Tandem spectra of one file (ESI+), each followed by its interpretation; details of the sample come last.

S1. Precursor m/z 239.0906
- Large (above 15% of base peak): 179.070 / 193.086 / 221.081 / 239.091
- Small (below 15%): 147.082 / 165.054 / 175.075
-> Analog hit: 3-hydroxy-4,6-nonadienoic acid | CCC=CC=CC(O)CC(=O)O | [M+H-H2O]+ | delta +86.0004 | +C3H2O3. That gives C12H15O5+. Treat the relationship as a lead only.
Peaks:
- 239.091 precursor
- 221.081 C12H13O4+ loss of H2O
- 193.086 C11H13O3+ loss of CH2O2
- 179.070 C10H11O3+ loss of C2H4O2
- 165.054 C9H9O3+ loss of C3H6O2

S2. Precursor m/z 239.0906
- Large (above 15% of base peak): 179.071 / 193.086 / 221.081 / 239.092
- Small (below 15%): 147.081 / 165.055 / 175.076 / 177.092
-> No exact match. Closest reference: 3-hydroxy-4,6-nonadienoic acid, CCC=CC=CC(O)CC(=O)O ([M+H-H2O]+ 153.0910), shifted by +86.0004 (+C3H2O3). Ion formula C12H15O5+. The formula is firmer than the structure.
Peaks:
- 239.092 precursor
- 221.081 C12H13O4+ loss of H2O
- 193.086 C11H13O3+ loss of CH2O2
- 179.071 C10H11O3+ loss of C2H4O2
- 165.055 C9H9O3+ loss of C3H6O2

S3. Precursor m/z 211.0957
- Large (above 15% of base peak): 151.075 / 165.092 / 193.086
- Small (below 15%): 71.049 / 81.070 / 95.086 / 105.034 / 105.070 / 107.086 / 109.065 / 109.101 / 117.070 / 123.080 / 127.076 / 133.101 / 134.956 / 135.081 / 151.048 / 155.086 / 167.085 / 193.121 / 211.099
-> C11H15O4+; most likely C11H14O4 as [M+H]+. No structure assigned. Class: Phenylpropanoic acids.
Possible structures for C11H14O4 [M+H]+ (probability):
- 3-(3,5-dimethoxyphenyl)propanoic acid, COc1cc(CCC(=O)O)cc(OC)c1, p=0.38
- other, p=0.62
Peaks:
- 211.099 precursor
- 193.086 C11H13O3+ loss of H2O
- 165.092 C10H13O2+ loss of CH2O2
- 151.075 C9H11O2+ loss of C2H4O2
- 133.101 C10H13+ loss of CH2O4
- 127.076 C7H11O2+ loss of C4H4O2
- 123.080 C8H11O+ loss of C3H4O3
- 117.070 C9H9+ loss of C2H6O4
- 109.101 C8H13+ loss of C3H2O4
- 109.065 C7H9O+ loss of C4H6O3
- 107.086 C8H11+ loss of C3H4O4
- 105.070 C8H9+ loss of C3H6O4
- 105.034 C7H5O+ loss of C4H10O3
- 95.086 C7H11+ loss of C4H4O4
- 81.070 C6H9+ loss of C5H6O4
- 71.049 C4H7O+ loss of C7H8O3

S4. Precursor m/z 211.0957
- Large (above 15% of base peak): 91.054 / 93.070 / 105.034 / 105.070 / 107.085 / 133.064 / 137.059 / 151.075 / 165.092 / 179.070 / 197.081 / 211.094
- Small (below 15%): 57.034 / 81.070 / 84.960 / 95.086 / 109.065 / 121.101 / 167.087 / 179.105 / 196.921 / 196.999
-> C11H15O4+; most likely C11H14O4 as [M+H]+. No structure assigned.
Possible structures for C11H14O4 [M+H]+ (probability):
- COC(=O)C1CC=CC2C(C)OC(=O)C12, p=0.06
- COC(=O)C1C2CC3C(OC(=O)C31)C2C, p=0.06
- COC(=O)C1C=CCC2C(=O)OC(C)C12, p=0.04
- COC(=O)C1C(C)C=CC2COC(=O)C21, p=0.04
- COC(=O)C1C2CC3OC(=O)C1(C)C3C2, p=0.04
- other, p=0.76
Peaks:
- 211.094 precursor
- 197.081 C10H13O4+ loss of CH2
- 179.070 C10H11O3+ loss of CH4O
- 165.092 C10H13O2+ loss of CH2O2
- 151.075 C9H11O2+ loss of C2H4O2
- 137.059 C8H9O2+ loss of C3H6O2
- 133.064 C9H9O+ loss of C2H6O3
- 121.101 C9H13+ loss of C2H2O4
- 109.065 C7H9O+ loss of C4H6O3
- 107.085 C8H11+ loss of C3H4O4
- 105.070 C8H9+ loss of C3H6O4
- 105.034 C7H5O+ loss of C4H10O3
- 95.086 C7H11+ loss of C4H4O4
- 93.070 C7H9+ loss of C4H6O4
- 91.054 C7H7+ loss of C4H8O4
- 81.070 C6H9+ loss of C5H6O4
- 57.034 C3H5O+ loss of C8H10O3

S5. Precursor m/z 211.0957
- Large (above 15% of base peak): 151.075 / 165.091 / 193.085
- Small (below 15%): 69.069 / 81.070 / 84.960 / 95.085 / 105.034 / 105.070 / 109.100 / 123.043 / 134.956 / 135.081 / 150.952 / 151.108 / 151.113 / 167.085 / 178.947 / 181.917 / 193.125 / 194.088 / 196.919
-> C11H15O4+; most likely C11H14O4 as [M+H]+. No structure assigned. Class: Phenylpropanoic acids.
Possible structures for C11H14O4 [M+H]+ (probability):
- 3-(3,5-dimethoxyphenyl)propanoic acid, COc1cc(CCC(=O)O)cc(OC)c1, p=0.38
- other, p=0.62
Peaks:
- 193.085 C11H13O3+ loss of H2O
- 165.091 C10H13O2+ loss of CH2O2
- 151.075 C9H11O2+ loss of C2H4O2
- 135.081 C9H11O+ loss of C2H4O3
- 105.070 C8H9+ loss of C3H6O4
- 105.034 C7H5O+ loss of C4H10O3
- 95.085 C7H11+ loss of C4H4O4
- 81.070 C6H9+ loss of C5H6O4

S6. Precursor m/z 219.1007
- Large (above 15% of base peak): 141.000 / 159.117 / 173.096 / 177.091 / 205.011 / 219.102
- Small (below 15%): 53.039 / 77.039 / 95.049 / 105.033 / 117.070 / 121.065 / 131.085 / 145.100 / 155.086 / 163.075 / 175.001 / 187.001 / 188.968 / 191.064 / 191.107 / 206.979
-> Composition C13H15O3+; not identified further.
Possible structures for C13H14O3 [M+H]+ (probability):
- CC1=CCC2(C=O)C(=O)C(C)=CC(=O)C2C1, p=0.16
- CC1=CCC2(C=O)C(=O)C=C(C)C(=O)C2C1, p=0.08
- Eupatoriochromene, CC(=O)c1cc2c(cc1O)OC(C)(C)C=C2, p=0.03
- other, p=0.73
Peaks:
- 219.102 precursor
- 191.107 C12H15O2+ loss of CO
- 177.091 C11H13O2+ loss of C2H2O
- 173.096 C12H13O+ loss of CH2O2
- 163.075 C10H11O2+ loss of C3H4O
- 155.086 C12H11+ loss of CH2O2 + H2O
- 131.085 C10H11+ loss of C3H4O3
- 121.065 C8H9O+ loss of C5H6O2
- 117.070 C9H9+ loss of C4H6O3
- 105.033 C7H5O+ loss of C6H10O2
- 95.049 C6H7O+ loss of C7H8O2
- 77.039 C6H5+ loss of C7H10O3
- 53.039 C4H5+ loss of C9H10O3

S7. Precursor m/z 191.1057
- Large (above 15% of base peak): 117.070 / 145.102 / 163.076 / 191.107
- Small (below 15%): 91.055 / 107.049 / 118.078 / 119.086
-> Composition C12H15O2+; not identified further. May be an in-source fragment.
Peaks:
- 191.107 precursor
- 163.076 C10H11O2+ loss of C2H4
- 145.102 C11H13+ loss of CH2O2
- 119.086 C9H11+ loss of C3H4O2
- 117.070 C9H9+ loss of C3H6O2
- 107.049 C7H7O+ loss of C5H8O

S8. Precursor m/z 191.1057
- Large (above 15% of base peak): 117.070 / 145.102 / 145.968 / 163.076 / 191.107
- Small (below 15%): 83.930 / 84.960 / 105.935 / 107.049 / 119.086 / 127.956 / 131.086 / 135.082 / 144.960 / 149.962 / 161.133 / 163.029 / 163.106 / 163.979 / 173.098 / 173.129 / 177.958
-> Composition C12H15O2+; not identified further. May be an in-source fragment.
Peaks:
- 191.107 precursor
- 163.076 C10H11O2+ loss of C2H4
- 145.102 C11H13+ loss of CH2O2
- 131.086 C10H11+ loss of C2H4O2
- 119.086 C9H11+ loss of C3H4O2
- 117.070 C9H9+ loss of C3H6O2
- 107.049 C7H7O+ loss of C5H8O

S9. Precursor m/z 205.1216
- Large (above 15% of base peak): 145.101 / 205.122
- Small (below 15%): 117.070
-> Composition C13H17O2+; not identified further.
Peaks:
- 205.122 precursor
- 145.101 C11H13+ loss of C2H4O2
- 117.070 C9H9+ loss of C4H8O2

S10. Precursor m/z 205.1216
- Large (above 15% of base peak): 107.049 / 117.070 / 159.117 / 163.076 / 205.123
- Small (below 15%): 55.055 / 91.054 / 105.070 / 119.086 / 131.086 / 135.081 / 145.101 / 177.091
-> Composition C13H17O2+; not identified further. Class: Phenylpropanoic acids.
Peaks:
- 205.123 precursor
- 177.091 C11H13O2+ loss of C2H4
- 163.076 C10H11O2+ loss of C3H6
- 159.117 C12H15+ loss of CH2O2
- 131.086 C10H11+ loss of C3H6O2
- 119.086 C9H11+ loss of C4H6O2
- 117.070 C9H9+ loss of C4H8O2
- 107.049 C7H7O+ loss of C6H10O
- 105.070 C8H9+ loss of C5H8O2

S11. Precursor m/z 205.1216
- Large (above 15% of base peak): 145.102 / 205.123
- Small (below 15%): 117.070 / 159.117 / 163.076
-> Composition C13H17O2+; not identified further.
Peaks:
- 205.123 precursor
- 163.076 C10H11O2+ loss of C3H6
- 159.117 C12H15+ loss of CH2O2
- 145.102 C11H13+ loss of C2H4O2
- 117.070 C9H9+ loss of C4H8O2

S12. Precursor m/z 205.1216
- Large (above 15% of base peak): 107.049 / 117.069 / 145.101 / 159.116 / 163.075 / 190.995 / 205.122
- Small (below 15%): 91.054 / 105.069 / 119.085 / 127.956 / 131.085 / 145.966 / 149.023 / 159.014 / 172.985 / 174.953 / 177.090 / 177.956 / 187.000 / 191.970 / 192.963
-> Composition C13H17O2+; not identified further.
Peaks:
- 205.122 precursor
- 177.090 C11H13O2+ loss of C2H4
- 163.075 C10H11O2+ loss of C3H6
- 159.116 C12H15+ loss of CH2O2
- 145.101 C11H13+ loss of C2H4O2
- 131.085 C10H11+ loss of C3H6O2
- 119.085 C9H11+ loss of C4H6O2
- 117.069 C9H9+ loss of C4H8O2
- 107.049 C7H7O+ loss of C6H10O
- 105.069 C8H9+ loss of C5H8O2
- 91.054 C7H7+ loss of C6H10O2

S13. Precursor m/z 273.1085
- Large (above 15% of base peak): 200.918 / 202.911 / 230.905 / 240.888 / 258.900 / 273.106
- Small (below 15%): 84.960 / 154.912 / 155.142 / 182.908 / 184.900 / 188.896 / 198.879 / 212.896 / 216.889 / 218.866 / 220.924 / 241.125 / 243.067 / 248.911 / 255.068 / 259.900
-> No confident match or formula.

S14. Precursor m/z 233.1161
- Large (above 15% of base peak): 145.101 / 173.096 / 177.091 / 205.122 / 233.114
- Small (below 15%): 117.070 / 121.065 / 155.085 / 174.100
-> Level 3: related to the [M+H-H2O]+ ion of Ibuprofen carboxy acid, CC(Cc1ccc(C(C)C(=O)O)cc1)C(=O)O, with +CH2 (+14.0157 Da). That gives C14H17O3+. Reads as one more CH2 (methylated form or homolog).
Peaks:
- 205.122 C13H17O2+ loss of CO
- 177.091 C11H13O2+ loss of C3H4O
- 173.096 C12H13O+ loss of C2H4O2
- 155.085 C12H11+ loss of C2H6O3
- 145.101 C11H13+ loss of C3H4O3
- 121.065 C8H9O+ loss of C6H8O2
- 117.070 C9H9+ loss of C5H8O3

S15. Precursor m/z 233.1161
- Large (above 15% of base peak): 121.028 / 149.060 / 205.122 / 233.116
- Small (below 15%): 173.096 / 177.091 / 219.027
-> Composition C14H17O3+; not identified further. Class: Organooxygen compounds.
Peaks:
- 233.116 precursor
- 205.122 C13H17O2+ loss of CO
- 149.060 C9H9O2+ loss of C5H8O
- 121.028 C7H5O2+ loss of C7H12O

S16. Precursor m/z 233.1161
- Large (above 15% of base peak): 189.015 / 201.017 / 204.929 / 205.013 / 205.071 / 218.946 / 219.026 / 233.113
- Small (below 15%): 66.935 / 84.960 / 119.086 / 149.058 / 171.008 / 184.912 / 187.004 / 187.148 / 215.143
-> No confident match or formula.

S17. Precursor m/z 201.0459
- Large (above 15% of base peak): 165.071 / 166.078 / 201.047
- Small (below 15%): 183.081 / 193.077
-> Composition C13H10Cl+; not identified further. Class: Benzene and substituted derivatives. May be an in-source fragment.
Peaks:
- 201.047 precursor
- 166.078 C13H10+•
- 165.071 C13H9+ loss of HCl

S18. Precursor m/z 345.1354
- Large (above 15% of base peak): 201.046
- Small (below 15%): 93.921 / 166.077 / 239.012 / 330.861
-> C19H22ClN2O2+; most likely C19H21ClN2O2 as [M+H]+. No structure assigned. Class: Benzene and substituted derivatives.
Possible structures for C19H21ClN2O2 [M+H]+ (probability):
- De(carboxymethoxy) cetirizine acetic acid, O=C(O)CN1CCN(C(c2ccccc2)c2ccc(Cl)cc2)CC1, p=0.46
- other, p=0.54
Peaks:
- 201.046 C13H10Cl+ loss of C6H12N2O2
- 166.077 C13H10+•

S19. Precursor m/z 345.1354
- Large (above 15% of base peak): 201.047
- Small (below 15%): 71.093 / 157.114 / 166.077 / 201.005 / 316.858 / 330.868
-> C19H22ClN2O2+; most likely C19H21ClN2O2 as [M+H]+. No structure assigned. Class: Benzene and substituted derivatives.
Possible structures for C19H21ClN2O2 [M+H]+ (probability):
- De(carboxymethoxy) cetirizine acetic acid, O=C(O)CN1CCN(C(c2ccccc2)c2ccc(Cl)cc2)CC1, p=0.46
- other, p=0.54
Peaks:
- 201.047 C13H10Cl+ loss of C6H12N2O2
- 166.077 C13H10+•

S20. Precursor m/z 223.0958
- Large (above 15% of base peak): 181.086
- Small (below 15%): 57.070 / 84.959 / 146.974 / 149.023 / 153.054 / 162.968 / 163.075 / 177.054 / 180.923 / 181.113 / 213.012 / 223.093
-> Composition C12H15O4+; not identified further.
Possible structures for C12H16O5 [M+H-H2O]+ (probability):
- CMPF, CCCc1oc(CCC(=O)O)c(C(=O)O)c1C, p=0.30
- other, p=0.70
Peaks:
- 181.086 C10H13O3+ loss of C2H2O
- 149.023 C8H5O3+ loss of C4H10O

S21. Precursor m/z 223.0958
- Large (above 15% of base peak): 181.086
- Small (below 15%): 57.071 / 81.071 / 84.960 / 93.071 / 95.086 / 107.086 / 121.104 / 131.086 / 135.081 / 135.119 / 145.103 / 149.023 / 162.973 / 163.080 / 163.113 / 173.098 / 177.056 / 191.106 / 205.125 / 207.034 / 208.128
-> Composition C12H15O4+; not identified further.
Peaks:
- 181.086 C10H13O3+ loss of C2H2O
- 149.023 C8H5O3+ loss of C4H10O
- 131.086 C10H11+ loss of C2H4O4
- 95.086 C7H11+ loss of C5H4O4
- 81.071 C6H9+ loss of C6H6O4
- 57.071 C4H9+ loss of C8H6O4

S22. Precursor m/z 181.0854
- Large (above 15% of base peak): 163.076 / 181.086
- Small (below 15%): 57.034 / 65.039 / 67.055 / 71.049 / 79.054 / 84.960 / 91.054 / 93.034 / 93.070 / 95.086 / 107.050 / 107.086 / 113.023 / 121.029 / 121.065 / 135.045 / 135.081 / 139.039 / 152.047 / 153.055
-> Composition C10H13O3+; not identified further. May be an in-source fragment.
Peaks:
- 181.086 precursor
- 163.076 C10H11O2+ loss of H2O
- 153.055 C8H9O3+ loss of C2H4
- 139.039 C7H7O3+ loss of C3H6
- 135.081 C9H11O+ loss of CH2O2
- 135.045 C8H7O2+ loss of C2H6O
- 121.065 C8H9O+ loss of C2H4O2
- 121.029 C7H5O2+ loss of C3H8O
- 113.023 C5H5O3+ loss of C5H8
- 107.086 C8H11+ loss of C2H2O3
- 107.050 C7H7O+ loss of C3H6O2
- 95.086 C7H11+ loss of C3H2O3
- 93.070 C7H9+ loss of C3H4O3
- 93.034 C6H5O+ loss of C4H8O2
- 91.054 C7H7+ loss of C3H6O3
- 79.054 C6H7+ loss of C4H6O3
- 71.049 C4H7O+ loss of C6H6O2
- 67.055 C5H7+ loss of C5H6O3
- 57.034 C3H5O+ loss of C7H8O2

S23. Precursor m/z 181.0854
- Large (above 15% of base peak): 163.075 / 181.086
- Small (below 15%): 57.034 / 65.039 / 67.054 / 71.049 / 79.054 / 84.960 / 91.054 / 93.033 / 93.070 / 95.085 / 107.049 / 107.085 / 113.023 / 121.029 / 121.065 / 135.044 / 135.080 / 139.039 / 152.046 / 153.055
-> Composition C10H13O3+; not identified further. May be an in-source fragment.
Peaks:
- 181.086 precursor
- 163.075 C10H11O2+ loss of H2O
- 153.055 C8H9O3+ loss of C2H4
- 139.039 C7H7O3+ loss of C3H6
- 135.080 C9H11O+ loss of CH2O2
- 135.044 C8H7O2+ loss of C2H6O
- 121.065 C8H9O+ loss of C2H4O2
- 121.029 C7H5O2+ loss of C3H8O
- 113.023 C5H5O3+ loss of C5H8
- 107.085 C8H11+ loss of C2H2O3
- 107.049 C7H7O+ loss of C3H6O2
- 95.085 C7H11+ loss of C3H2O3
- 93.070 C7H9+ loss of C3H4O3
- 93.033 C6H5O+ loss of C4H8O2
- 91.054 C7H7+ loss of C3H6O3
- 79.054 C6H7+ loss of C4H6O3
- 71.049 C4H7O+ loss of C6H6O2
- 67.054 C5H7+ loss of C5H6O3
- 57.034 C3H5O+ loss of C7H8O2

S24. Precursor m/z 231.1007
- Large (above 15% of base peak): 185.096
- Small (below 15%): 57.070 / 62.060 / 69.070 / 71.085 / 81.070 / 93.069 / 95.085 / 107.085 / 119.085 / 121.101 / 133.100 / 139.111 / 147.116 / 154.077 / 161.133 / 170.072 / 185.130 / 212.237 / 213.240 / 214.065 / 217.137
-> Composition C14H15O3+; not identified further.
Peaks:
- 185.096 C13H13O+ loss of CH2O2
- 95.085 C7H11+ loss of C7H4O3
- 81.070 C6H9+ loss of C8H6O3
- 57.070 C4H9+ loss of C10H6O3

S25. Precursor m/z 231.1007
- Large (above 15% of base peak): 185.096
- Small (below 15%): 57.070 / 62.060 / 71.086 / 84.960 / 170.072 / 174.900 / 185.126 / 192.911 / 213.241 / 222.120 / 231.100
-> C14H15O3+; most likely C14H14O3 as [M+H]+. No structure assigned. Class: Naphthalenes.
Peaks:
- 231.100 precursor
- 185.096 C13H13O+ loss of CH2O2
